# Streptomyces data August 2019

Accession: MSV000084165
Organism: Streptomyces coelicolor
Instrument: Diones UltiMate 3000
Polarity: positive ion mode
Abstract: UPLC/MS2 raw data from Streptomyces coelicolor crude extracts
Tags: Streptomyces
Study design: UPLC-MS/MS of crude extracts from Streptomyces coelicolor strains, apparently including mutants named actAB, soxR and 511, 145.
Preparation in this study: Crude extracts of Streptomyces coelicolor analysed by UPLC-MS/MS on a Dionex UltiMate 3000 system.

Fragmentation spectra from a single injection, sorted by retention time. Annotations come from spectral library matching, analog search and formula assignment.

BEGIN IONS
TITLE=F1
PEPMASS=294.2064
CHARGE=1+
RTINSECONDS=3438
61.0871 37
81.0704 48 C6H9+
91.8767 45
133.1015 67 C10H13+
135.1166 73 C10H15+
145.1008 77 C11H13+
160.1423 48
161.0963 53 C11H13O+
161.8991 49
163.1112 270 C11H15O+
167.9538 44
175.1105 50 C12H15O+
189.0902 114
189.1255 61 C13H17O+
189.1628 78 C14H21+
199.1472 211 C15H19+ (C2H9NO3 lost)
210.1200 57
213.1632 66 C16H21+ (CH7NO3 lost)
231.1733 351 C16H23O+ (CH5NO2 lost)
233.1891 161 C16H25O+ (CH3NO2 lost)
248.2007 165 C16H26NO+ (CH2O2 lost)
259.1685 999 C17H23O2+ (H2O + NH3 lost)
276.1946 338 C17H26NO2+ (H2O lost)
276.7118 47
277.1791 84 C17H25O3+ (NH3 lost)
END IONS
Ion formula C17H28NO3+; adduct and structure open.

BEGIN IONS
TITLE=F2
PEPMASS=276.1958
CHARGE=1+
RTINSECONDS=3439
67.0551 81 C5H7+
81.0707 94 C6H9+
105.0705 150 C8H9+
107.0496 129 C7H7O+
119.0862 108 C9H11+
121.0654 143 C8H9O+
133.1011 154 C10H13+
145.1012 133 C11H13+
147.1165 166 C11H15+
157.1013 123 C12H13+
159.1171 138 C12H15+
161.0957 144 C11H13O+
163.1112 686 C11H15O+
173.1333 83 C13H17+
175.1119 193 C12H15O+
189.0909 255 C12H13O2+ (C5H13N lost)
189.1640 174 C14H21+ (C3H5NO2 lost)
199.1482 260 C15H19+ (C2H7NO2 lost)
203.1069 145 C13H15O2+ (C4H11N lost)
203.1796 116 C15H23+ (C2H3NO2 lost)
213.1640 216 C16H21+ (CH5NO2 lost)
217.1590 133 C15H21O+ (C2H5NO lost)
231.1743 392 C16H23O+ (CH3NO lost)
233.1895 106 C16H25O+ (HNCO lost)
241.1588 77 C17H21O+ (H2O + NH3 lost)
248.1999 91 C16H26NO+ (CO lost)
259.1688 999 C17H23O2+ (NH3 lost)
276.1955 226 C17H26NO2+ precursor
END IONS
Ion formula probably C17H26NO2+.

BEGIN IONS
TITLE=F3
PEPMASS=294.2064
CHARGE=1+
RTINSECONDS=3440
91.8832 128
111.9137 58
133.1009 104 C10H13+
145.1012 90 C11H13+
161.0951 89 C11H13O+
163.1112 185 C11H15O+
199.1479 138 C15H19+ (C2H9NO3 lost)
203.1052 74
203.1785 113 C15H23+ (C2H5NO3 lost)
207.1768 65
213.1637 117 C16H21+ (CH7NO3 lost)
231.1739 259 C16H23O+ (CH5NO2 lost)
241.1577 71 C17H21O+ (2 H2O + NH3 lost)
248.2000 219 C16H26NO+ (CH2O2 lost)
250.7503 64
258.1844 78 C17H24NO+ (2 H2O lost)
258.8297 75
259.1688 999 C17H23O2+ (H2O + NH3 lost)
276.1958 367 C17H26NO2+ (H2O lost)
277.1801 78 C17H25O3+ (NH3 lost)
END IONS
Ion formula C17H28NO3+; adduct and structure open.

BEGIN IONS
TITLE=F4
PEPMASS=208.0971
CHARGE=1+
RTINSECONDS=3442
67.9855 23
84.9604 65
94.8710 20
120.0808 999 C8H10N+ phenylalanine immonium
135.0682 36
143.9966 32
149.0594 26 C9H9O2+ from *C(Cc1ccccc1)C(=O)O
162.0911 155 C10H12NO+ (CH2O2 lost)
166.0860 307 C9H12NO2+ (C2H2O lost)
END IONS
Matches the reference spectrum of N-acetylphenylalanine. Formula C11H13NO3, ion [M+H]+, structure CC(=O)NC(Cc1ccccc1)C(=O)O. A positional isomer or stereoisomer could give the same spectrum.

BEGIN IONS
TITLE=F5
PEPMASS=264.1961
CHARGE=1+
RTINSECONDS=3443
89.0021 45
148.8347 46
192.1375 109 C12H18NO+ (C4H8O lost)
222.1848 99 C14H24NO+ (C2H2O lost)
246.1847 165 C16H24NO+ (H2O lost)
264.1949 999 C16H26NO2+ precursor
END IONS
Ion C16H26NO2+, likely [M+H]+ of C16H25NO2; structure open.
Structure candidates for C16H25NO2 [M+H]+, most likely first: Fawcettimine, CC1CC2CC(=O)C3CCCN4CCCC23C4(O)C1: 0.18 | Lycodoline, CC1CC2CC(=O)C3CCCN4CCCC2(O)C34C1: 0.16 | CC1CC2CC(=O)C3CCCN4CCCC2C34C1O: 0.09 | not listed: 0.57
